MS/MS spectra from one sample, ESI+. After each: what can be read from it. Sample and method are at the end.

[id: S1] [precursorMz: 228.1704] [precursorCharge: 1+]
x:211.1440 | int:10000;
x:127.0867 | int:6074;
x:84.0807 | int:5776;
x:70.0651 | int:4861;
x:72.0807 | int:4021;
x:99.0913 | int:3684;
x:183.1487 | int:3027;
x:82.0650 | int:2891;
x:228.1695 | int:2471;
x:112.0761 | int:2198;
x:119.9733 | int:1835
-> The ion is C11H22N3O2+. Eluted at 17.0 min. Collision energy 50.
Peak formulas, by exact mass: m/z 228.1695 precursor; m/z 211.1440 C11H19N2O2+ loss of NH3; m/z 183.1487 C10H19N2O+ loss of CH3NO; m/z 127.0867 C6H11N2O+ loss of C5H11NO; m/z 112.0761 C6H10NO+ loss of C5H12N2O; m/z 99.0913 C5H11N2+ loss of C6H11NO2; m/z 84.0807 C5H10N+ loss of C6H12N2O2; m/z 82.0650 C5H8N+ loss of C6H14N2O2; m/z 72.0807 C4H10N+ loss of C7H12N2O2; m/z 70.0651 C4H8N+ loss of C7H14N2O2

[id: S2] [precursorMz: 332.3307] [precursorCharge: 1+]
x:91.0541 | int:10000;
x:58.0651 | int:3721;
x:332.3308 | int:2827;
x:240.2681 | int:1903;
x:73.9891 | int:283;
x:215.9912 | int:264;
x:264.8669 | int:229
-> [M]+ of C23H42N: Benzyl-dimethyl-tetradecylammonium, CCCCCCCCCCCCCC[N+](C)(C)Cc1ccccc1, or an isomer much like it. Likely class: Benzene and substituted derivatives. Eluted at 17.0 min. Collision energy 50.
Candidates for C23H42N [M]+, with the chance of each: 96% Benzyl-dimethyl-tetradecylammonium, CCCCCCCCCCCCCC[N+](C)(C)Cc1ccccc1; 4% other
Peak formulas, by exact mass: m/z 332.3308 precursor; m/z 240.2681 C16H34N+ loss of C7H8; m/z 91.0541 C7H7+; m/z 58.0651 C3H8N+

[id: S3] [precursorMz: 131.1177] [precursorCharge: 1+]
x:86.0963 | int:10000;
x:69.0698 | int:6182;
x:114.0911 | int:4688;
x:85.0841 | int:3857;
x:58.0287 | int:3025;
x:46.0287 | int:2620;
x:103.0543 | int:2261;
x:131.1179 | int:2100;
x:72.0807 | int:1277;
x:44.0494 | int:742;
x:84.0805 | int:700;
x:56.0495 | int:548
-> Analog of C3 1 N-Acyl Cadaverine (C=CC(=O)NCCCCCN); mass difference -26.0157, -C2H2. Ion C6H15N2O+, neutral C6H14N2O. The link is tentative. Eluted at 17.0 min. Collision energy 50.
Peak formulas, by exact mass: m/z 131.1179 precursor; m/z 114.0911 C6H12NO+ loss of NH3; m/z 86.0963 C5H12N+ loss of CH3NO; m/z 84.0805 C5H10N+ loss of CH5NO; m/z 72.0807 C4H10N+ loss of C2H5NO; m/z 69.0698 C5H9+ loss of CH6N2O; m/z 58.0287 C2H4NO+ loss of C4H11N; m/z 46.0287 CH4NO+ loss of C5H11N

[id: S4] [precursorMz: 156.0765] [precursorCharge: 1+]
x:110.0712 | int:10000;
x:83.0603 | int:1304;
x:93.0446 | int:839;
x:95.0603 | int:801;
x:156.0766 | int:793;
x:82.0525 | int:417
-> Level 2: histidine | C6H9N3O2 | [M+H]+ | NC(Cc1cnc[nH]1)C(=O)O No standard was run, so an isomer is possible. Eluted at 17.0 min. Collision energy 50.
Peak formulas, by exact mass: m/z 156.0766 precursor; m/z 110.0712 C5H8N3+ histidine immonium; m/z 95.0603 C5H7N2+ loss of CH3NO2; m/z 93.0446 C5H5N2+ loss of CH5NO2; m/z 83.0603 C4H7N2+ from *Cc1cnc[nH]1

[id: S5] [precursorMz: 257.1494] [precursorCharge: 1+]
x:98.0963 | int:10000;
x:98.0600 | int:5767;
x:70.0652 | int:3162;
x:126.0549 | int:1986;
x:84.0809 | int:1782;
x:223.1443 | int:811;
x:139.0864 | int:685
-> C12H21N2O4+; most likely C12H20N2O4 as [M+H]+. No structure assigned. Eluted at 17.0 min. Collision energy 50.
Candidates for C12H20N2O4 [M+H]+, with the chance of each: 10% CCC(C)C(NC(=O)CN1CCCC1=O)C(=O)O; 6% CC(C)CC(NC(=O)C1CCCN1C=O)C(=O)O (in silico); 5% CCC(C)C(NC(=O)C1CCCN1C=O)C(=O)O (in silico); 3% CC(C)CC(NC(=O)CN1CCCC1=O)C(=O)O; 76% other
Peak formulas, by exact mass: m/z 139.0864 C7H11N2O+ loss of C5H10O3; m/z 126.0549 C6H8NO2+ loss of C6H13NO2; m/z 98.0963 C6H12N+ loss of C6H9NO4; m/z 98.0600 C5H8NO+ loss of C7H13NO3; m/z 84.0809 C5H10N+ loss of C7H11NO4; m/z 70.0652 C4H8N+ loss of C8H13NO4

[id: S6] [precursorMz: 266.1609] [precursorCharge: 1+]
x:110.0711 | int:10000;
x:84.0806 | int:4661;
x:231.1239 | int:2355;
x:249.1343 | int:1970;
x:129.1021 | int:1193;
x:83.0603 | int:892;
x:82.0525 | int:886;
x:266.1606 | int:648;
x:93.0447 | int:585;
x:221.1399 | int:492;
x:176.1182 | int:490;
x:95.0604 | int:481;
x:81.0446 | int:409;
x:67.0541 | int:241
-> The ion is C12H20N5O2+. Likely class: Carboxylic acids and derivatives. Eluted at 17.0 min. Collision energy 50.
Peak formulas, by exact mass: m/z 266.1606 precursor; m/z 249.1343 C12H17N4O2+ loss of NH3; m/z 231.1239 C12H15N4O+ loss of H2O + NH3; m/z 176.1182 C10H14N3+ loss of C2H6N2O2; m/z 129.1021 C6H13N2O+ loss of C6H7N3O; m/z 110.0711 C5H8N3+ loss of C7H12N2O2; m/z 95.0604 C5H7N2+ loss of C7H13N3O2; m/z 93.0447 C5H5N2+ loss of C7H15N3O2; m/z 84.0806 C5H10N+ loss of C7H10N4O2; m/z 83.0603 C4H7N2+ loss of C8H13N3O2; m/z 81.0446 C4H5N2+ loss of C8H15N3O2

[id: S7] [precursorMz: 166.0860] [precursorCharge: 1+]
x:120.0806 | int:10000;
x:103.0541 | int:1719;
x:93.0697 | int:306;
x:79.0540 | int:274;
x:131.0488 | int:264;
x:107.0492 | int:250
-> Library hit: Phenylalanine; C9H11NO2; [M+H]+; NC(Cc1ccccc1)C(=O)O. No standard was run, so an isomer is possible. Eluted at 17.0 min. Collision energy 50.
Peak formulas, by exact mass: m/z 131.0488 C9H7O+ loss of H2O + NH3; m/z 120.0806 C8H10N+ loss of CH2O2; m/z 107.0492 C7H7O+ loss of C2H5NO; m/z 103.0541 C8H7+ loss of CH5NO2; m/z 93.0697 C7H9+ loss of C2H3NO2; m/z 79.0540 C6H7+ loss of C3H5NO2

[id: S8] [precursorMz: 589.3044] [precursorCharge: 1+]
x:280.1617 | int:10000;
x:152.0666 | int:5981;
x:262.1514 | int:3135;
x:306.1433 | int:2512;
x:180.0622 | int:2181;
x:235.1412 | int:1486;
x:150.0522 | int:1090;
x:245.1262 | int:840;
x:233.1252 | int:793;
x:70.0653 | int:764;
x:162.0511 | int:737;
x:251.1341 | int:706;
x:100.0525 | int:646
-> Unknown. Eluted at 17.0 min. Collision energy 50.

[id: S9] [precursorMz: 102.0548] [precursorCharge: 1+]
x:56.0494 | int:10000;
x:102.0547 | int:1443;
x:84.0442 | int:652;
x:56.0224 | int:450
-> The ion is C4H8NO2+. Likely class: Carboxylic acids and derivatives. May be an in-source fragment. Eluted at 17.0 min. Collision energy 50.
Peak formulas, by exact mass: m/z 102.0547 precursor; m/z 84.0442 C4H6NO+ loss of H2O; m/z 56.0494 C3H6N+ loss of CH2O2

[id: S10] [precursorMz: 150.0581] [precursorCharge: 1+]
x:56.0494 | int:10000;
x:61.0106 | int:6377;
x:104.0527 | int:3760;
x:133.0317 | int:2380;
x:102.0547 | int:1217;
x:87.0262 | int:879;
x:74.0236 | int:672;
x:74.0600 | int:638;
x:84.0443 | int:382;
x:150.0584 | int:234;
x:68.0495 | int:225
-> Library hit: Methionine; C5H11NO2S; [M+H]+; CSCCC(N)C(=O)O. Eluted at 17.0 min. Collision energy 50.
Peak formulas, by exact mass: m/z 150.0584 precursor; m/z 133.0317 C5H9O2S+ loss of NH3; m/z 104.0527 C4H10NS+ loss of CH2O2; m/z 102.0547 C4H8NO2+ loss of CH4S; m/z 87.0262 C4H7S+ loss of CH5NO2; m/z 84.0443 C4H6NO+ loss of CH6OS; m/z 74.0600 C3H8NO+ loss of C2H4OS; m/z 74.0236 C2H4NO2+ loss of C3H8S; m/z 61.0106 C2H5S+ loss of C3H7NO2; m/z 56.0494 C3H6N+ loss of C2H6O2S

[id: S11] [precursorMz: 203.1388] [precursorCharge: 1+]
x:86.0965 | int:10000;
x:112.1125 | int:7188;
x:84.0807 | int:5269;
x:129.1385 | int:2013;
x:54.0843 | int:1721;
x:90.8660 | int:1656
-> The ion is C9H19N2O3+. Eluted at 17.0 min. Collision energy 50.
Peak formulas, by exact mass: m/z 129.1385 C7H17N2+ loss of C2H2O3; m/z 112.1125 C7H14N+ loss of C2H5NO3; m/z 86.0965 C5H12N+ loss of C4H7NO3; m/z 84.0807 C5H10N+ loss of C4H9NO3

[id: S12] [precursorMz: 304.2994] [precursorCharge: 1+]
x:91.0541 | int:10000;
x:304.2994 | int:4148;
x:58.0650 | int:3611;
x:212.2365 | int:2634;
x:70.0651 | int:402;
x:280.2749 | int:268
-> The ion is C21H38N+. Likely class: Benzene and substituted derivatives. Eluted at 17.0 min. Collision energy 50.
Peak formulas, by exact mass: m/z 304.2994 precursor; m/z 212.2365 C14H30N+ loss of C7H8; m/z 91.0541 C7H7+; m/z 70.0651 C4H8N+; m/z 58.0650 C3H8N+

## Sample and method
Organism: Escherichia coli
Instrument: Thermo Orbitrap Exploris 240
Treatment: untreated growth control
Time: 2 h
Strain: clinical isolate
Material: culture supernatant
Run details: sample source: E coli bacteria medium supernatant; timepoint: 2h
Study: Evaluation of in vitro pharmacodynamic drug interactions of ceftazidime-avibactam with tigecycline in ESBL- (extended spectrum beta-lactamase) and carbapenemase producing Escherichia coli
